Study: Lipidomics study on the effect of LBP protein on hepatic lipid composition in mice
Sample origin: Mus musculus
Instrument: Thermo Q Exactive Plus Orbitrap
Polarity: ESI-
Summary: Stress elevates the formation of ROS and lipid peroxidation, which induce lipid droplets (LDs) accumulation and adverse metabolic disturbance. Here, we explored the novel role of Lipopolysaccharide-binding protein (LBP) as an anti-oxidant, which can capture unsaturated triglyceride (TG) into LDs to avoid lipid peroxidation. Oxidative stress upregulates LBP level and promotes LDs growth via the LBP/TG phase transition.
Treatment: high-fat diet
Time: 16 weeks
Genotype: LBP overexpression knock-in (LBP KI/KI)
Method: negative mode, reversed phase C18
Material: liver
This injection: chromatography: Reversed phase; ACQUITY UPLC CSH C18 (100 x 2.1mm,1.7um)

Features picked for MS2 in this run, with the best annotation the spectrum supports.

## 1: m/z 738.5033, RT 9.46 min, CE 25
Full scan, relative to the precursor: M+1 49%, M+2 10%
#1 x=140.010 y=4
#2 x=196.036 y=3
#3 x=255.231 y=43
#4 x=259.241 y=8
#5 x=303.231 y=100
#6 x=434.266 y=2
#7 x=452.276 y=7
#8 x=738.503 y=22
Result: Level 3: PE 16:0_20:4 | C41H74NO8P | [M-H]-.

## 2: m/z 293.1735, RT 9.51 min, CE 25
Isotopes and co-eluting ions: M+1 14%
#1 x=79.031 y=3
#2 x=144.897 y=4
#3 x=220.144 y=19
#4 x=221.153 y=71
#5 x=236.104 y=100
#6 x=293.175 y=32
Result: Composition C17H25O4-; not identified further. Estimated probability 1.00.

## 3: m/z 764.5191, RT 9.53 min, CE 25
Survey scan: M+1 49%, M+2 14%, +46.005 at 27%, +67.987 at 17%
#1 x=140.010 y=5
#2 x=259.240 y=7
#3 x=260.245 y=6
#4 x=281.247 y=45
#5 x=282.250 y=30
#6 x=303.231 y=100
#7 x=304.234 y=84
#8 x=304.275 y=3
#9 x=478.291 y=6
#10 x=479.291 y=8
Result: Lipid: PE 18:1_20:4 (C43H76NO8P, [M-H]-).

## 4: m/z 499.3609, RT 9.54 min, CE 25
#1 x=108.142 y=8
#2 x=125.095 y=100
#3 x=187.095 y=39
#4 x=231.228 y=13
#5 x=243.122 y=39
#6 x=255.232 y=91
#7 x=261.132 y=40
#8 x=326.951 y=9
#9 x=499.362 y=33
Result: Composition C28H51O7-; not identified further. Class: Glycerolipids. Estimated probability 1.00.

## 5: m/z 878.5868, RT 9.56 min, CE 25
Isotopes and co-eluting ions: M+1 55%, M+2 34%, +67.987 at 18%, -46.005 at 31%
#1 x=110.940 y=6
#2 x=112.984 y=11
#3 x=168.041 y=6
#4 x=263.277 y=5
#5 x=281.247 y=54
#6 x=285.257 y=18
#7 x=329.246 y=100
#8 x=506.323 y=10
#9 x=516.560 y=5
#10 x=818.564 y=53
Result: Head-group and chain ions give phosphatidylcholine: PC 18:1_22:5, C48H84NO8P, [M+HCOO]-.

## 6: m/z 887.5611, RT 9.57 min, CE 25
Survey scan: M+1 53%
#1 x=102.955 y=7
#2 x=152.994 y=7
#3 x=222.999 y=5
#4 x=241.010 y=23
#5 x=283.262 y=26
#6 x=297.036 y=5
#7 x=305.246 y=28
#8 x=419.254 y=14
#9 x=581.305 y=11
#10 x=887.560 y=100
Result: PI 18:0_20:3, C47H85O13P, [M-H]-; phosphatidylinositol by its class-specific fragments.

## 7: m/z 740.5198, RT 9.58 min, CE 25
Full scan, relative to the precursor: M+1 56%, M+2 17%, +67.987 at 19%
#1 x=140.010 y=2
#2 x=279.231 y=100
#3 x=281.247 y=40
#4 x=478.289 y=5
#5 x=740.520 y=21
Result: Fragments are those of a phosphatidylethanolamine. Mass fits PE 18:1_18:2, C41H76NO8P, as [M-H]-. Double-bond positions are not determined.

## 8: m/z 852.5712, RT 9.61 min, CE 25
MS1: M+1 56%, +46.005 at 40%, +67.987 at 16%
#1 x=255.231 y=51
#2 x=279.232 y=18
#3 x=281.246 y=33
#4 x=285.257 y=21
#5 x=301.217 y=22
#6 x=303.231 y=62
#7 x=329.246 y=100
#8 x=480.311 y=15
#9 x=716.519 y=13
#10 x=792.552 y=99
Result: Level 3: PC 38:5 | C46H82NO8P | [M+HCOO]-.

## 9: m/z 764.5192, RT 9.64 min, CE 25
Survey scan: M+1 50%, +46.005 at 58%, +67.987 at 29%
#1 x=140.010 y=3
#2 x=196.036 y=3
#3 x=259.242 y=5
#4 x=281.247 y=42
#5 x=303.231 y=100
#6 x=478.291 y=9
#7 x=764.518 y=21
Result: Head-group and chain ions give phosphatidylethanolamine: PE 18:1_20:4, C43H76NO8P, [M-H]-.

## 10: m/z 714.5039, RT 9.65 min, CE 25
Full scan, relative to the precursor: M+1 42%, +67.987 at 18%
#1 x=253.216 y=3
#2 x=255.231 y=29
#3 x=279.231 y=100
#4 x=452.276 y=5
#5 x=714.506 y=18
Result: phosphatidylethanolamine; PE 16:0_18:2; C39H74NO8P; [M-H]-. Double-bond positions are not determined.

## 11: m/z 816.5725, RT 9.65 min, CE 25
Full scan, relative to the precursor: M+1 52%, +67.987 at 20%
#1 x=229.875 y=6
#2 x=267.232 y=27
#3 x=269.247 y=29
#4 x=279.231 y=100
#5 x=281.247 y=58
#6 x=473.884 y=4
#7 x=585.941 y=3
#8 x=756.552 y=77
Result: Level 3: PC 35:2 | C43H82NO8P | [M+HCOO]-.

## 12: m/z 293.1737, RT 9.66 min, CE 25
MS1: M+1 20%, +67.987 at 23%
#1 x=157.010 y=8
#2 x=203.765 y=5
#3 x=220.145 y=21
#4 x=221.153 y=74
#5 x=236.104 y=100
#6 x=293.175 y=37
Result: Composition C17H25O4-; not identified further. Estimated probability 1.00.

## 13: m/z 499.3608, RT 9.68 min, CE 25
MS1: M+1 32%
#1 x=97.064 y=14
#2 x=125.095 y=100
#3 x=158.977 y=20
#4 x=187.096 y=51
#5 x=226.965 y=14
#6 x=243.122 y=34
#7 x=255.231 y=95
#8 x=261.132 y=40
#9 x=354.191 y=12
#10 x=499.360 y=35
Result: Composition C28H51O7-; not identified further. Class: Glycerolipids. Estimated probability 1.00.

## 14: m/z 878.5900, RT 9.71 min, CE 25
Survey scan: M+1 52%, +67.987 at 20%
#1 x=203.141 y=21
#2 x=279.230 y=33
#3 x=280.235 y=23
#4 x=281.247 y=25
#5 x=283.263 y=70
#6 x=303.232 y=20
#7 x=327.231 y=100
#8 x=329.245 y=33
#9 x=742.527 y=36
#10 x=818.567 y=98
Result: Fragments are those of a phosphatidylcholine. Mass fits PC 40:6, C48H84NO8P, as [M+HCOO]-.

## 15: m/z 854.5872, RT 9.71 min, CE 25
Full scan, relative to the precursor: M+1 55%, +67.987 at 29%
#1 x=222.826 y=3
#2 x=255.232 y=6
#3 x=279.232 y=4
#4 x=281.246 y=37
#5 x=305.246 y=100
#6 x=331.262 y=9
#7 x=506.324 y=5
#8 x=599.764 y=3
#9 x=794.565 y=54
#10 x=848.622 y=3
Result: PC 18:1_20:3, C46H84NO8P, [M+HCOO]-; phosphatidylcholine by its class-specific fragments.

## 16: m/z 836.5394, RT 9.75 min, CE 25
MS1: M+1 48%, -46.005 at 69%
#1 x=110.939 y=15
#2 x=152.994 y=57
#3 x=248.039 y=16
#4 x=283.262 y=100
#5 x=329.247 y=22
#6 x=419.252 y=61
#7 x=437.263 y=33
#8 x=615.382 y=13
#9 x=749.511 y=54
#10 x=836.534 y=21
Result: phosphatidylserine; PS 18:0_22:5; C46H80NO10P; [M-H]-.

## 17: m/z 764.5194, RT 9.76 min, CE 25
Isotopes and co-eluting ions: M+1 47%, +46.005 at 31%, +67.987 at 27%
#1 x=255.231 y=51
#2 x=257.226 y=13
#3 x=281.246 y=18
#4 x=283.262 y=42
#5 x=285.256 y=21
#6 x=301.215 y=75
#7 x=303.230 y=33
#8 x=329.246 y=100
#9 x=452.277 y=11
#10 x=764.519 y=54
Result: Lipid: PE 38:5 (C43H76NO8P, [M-H]-).

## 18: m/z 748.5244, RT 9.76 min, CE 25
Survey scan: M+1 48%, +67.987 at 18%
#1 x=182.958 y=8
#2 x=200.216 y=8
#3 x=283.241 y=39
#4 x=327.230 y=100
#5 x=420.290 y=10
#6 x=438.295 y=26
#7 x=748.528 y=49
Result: Likely formula C43H76NO7P ([M-H]-, ion C43H75NO7P-). Class: Glycerophospholipids. Estimated probability 0.99.

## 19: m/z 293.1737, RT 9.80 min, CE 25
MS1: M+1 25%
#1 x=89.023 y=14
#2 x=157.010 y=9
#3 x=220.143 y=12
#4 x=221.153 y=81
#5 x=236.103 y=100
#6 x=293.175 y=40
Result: Composition C17H25O4-; not identified further. Estimated probability 1.00.

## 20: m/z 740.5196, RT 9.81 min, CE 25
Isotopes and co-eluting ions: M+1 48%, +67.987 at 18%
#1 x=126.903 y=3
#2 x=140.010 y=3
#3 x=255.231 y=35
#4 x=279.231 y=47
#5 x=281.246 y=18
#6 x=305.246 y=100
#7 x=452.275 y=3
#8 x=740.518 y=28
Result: Fragments are those of a phosphatidylethanolamine. Mass fits PE 36:3, C41H76NO8P, as [M-H]-.

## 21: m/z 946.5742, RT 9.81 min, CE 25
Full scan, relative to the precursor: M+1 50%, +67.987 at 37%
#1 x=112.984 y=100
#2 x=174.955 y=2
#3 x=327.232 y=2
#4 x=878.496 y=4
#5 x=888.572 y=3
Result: Composition C50H86NNaO12P-; not identified further. This ion alone may not settle the call. Estimated probability 0.95.

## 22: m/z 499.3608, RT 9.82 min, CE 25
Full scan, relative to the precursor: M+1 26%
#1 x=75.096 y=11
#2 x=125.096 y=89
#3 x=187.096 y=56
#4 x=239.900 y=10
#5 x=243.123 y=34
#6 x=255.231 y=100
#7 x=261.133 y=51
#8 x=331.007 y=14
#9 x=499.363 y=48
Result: Composition C28H51O7-; not identified further. Estimated probability 1.00.

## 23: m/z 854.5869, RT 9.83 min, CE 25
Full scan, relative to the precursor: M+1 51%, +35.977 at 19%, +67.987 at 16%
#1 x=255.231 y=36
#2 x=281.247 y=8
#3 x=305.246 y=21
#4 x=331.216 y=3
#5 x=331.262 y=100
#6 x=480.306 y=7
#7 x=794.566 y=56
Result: [M+HCOO]- of PC 16:0_22:4, C46H84NO8P (rule-based lipid annotation).

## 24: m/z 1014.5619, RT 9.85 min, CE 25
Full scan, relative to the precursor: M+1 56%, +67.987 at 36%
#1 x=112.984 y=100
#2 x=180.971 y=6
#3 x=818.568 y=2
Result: Unknown.

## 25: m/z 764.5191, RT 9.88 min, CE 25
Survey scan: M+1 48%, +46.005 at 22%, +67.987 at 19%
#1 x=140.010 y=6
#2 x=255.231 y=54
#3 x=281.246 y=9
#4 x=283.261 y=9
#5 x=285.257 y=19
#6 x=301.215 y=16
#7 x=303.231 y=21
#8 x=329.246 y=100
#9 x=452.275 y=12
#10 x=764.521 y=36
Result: PE 16:0_22:5, C43H76NO8P, [M-H]-; phosphatidylethanolamine by its class-specific fragments. Chain lengths come from the fragments; sn-positions and double-bond positions are open.

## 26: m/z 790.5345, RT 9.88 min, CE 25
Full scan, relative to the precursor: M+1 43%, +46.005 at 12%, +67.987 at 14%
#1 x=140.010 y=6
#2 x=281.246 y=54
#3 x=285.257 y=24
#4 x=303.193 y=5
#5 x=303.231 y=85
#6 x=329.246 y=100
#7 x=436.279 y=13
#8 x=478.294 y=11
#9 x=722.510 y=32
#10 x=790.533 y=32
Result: Level 3: PE 18:1_22:5 | C45H78NO8P | [M-H]-.

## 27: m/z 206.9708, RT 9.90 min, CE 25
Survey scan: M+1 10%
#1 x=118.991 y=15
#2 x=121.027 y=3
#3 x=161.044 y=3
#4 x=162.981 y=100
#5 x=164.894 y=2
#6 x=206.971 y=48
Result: No confident match or formula.

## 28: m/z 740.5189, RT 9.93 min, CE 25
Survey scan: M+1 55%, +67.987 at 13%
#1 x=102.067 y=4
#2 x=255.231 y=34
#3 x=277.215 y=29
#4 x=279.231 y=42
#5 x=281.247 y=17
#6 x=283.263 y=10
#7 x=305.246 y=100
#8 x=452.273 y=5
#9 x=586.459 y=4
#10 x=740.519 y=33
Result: Likely formula C41H76NO8P ([M-H]-, ion C41H75NO8P-). Estimated probability 0.96.

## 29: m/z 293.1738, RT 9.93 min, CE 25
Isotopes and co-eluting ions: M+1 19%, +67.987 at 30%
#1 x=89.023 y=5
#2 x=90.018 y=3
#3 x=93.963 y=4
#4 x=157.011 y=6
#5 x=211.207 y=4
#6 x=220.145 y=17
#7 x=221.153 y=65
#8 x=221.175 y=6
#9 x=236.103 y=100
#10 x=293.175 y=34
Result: Composition C17H25O4-; not identified further. Estimated probability 1.00.

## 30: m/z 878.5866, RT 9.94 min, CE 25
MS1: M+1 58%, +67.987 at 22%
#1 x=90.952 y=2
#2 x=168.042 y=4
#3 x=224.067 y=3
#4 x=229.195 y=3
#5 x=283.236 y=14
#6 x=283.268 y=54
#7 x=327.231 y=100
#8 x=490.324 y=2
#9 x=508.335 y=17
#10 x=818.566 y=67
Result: Likely formula C48H84NO8P ([M+HCOO]-, ion C49H85NO10P-). Class: Glycerophospholipids. Estimated probability 0.97.

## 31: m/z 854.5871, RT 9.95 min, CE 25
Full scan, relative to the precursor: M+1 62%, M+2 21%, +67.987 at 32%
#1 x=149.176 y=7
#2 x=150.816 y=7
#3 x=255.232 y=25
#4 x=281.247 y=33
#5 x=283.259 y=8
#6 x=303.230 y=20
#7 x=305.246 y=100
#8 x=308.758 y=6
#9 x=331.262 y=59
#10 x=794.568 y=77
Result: Level 3: PC 38:4 | C46H84NO8P | [M+HCOO]-.

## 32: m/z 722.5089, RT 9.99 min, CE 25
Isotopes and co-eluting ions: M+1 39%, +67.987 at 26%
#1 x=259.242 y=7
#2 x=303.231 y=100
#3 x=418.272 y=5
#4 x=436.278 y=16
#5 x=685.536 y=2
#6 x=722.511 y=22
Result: Likely formula C41H74NO7P ([M-H]-, ion C41H73NO7P-). Class: Glycerophospholipids. Estimated probability 1.00.

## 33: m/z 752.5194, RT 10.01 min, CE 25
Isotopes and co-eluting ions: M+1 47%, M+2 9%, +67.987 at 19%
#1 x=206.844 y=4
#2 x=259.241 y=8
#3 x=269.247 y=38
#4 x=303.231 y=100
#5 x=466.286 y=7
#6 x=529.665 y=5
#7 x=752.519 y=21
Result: Likely formula C42H76NO8P ([M-H]-, ion C42H75NO8P-). Class: Glycerophospholipids. Estimated probability 1.00.

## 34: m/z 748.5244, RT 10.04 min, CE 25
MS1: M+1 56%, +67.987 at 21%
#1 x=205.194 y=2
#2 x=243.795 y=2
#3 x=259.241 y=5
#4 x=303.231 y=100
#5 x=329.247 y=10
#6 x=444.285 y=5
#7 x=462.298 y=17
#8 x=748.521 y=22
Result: Composition C43H75NO7P-; not identified further. Estimated probability 1.00.

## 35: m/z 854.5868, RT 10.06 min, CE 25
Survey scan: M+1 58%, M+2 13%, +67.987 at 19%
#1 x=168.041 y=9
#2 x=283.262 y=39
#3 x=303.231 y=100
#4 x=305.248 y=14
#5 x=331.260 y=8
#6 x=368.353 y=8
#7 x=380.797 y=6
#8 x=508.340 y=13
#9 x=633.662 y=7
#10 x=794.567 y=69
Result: Head-group and chain ions give phosphatidylcholine: PC 18:0_20:4, C46H84NO8P, [M+HCOO]-.

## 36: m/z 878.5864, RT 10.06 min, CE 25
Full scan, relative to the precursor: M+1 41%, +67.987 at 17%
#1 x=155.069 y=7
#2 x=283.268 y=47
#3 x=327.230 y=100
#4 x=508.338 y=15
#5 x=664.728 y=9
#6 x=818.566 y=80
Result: Likely formula C48H84NO8P ([M+HCOO]-, ion C49H85NO10P-). Class: Glycerophospholipids. Estimated probability 0.96.

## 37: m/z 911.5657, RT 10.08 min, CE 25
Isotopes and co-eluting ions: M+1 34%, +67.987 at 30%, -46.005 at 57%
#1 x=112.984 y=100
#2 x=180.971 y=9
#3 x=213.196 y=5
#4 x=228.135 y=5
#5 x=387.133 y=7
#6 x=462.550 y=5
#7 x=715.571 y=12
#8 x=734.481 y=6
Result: No confident match or formula.

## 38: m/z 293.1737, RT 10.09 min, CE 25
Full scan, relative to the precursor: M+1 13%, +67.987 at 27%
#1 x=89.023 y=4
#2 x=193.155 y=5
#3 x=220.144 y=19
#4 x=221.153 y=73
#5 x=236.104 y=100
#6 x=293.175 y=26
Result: Composition C17H25O4-; not identified further. Estimated probability 1.00.
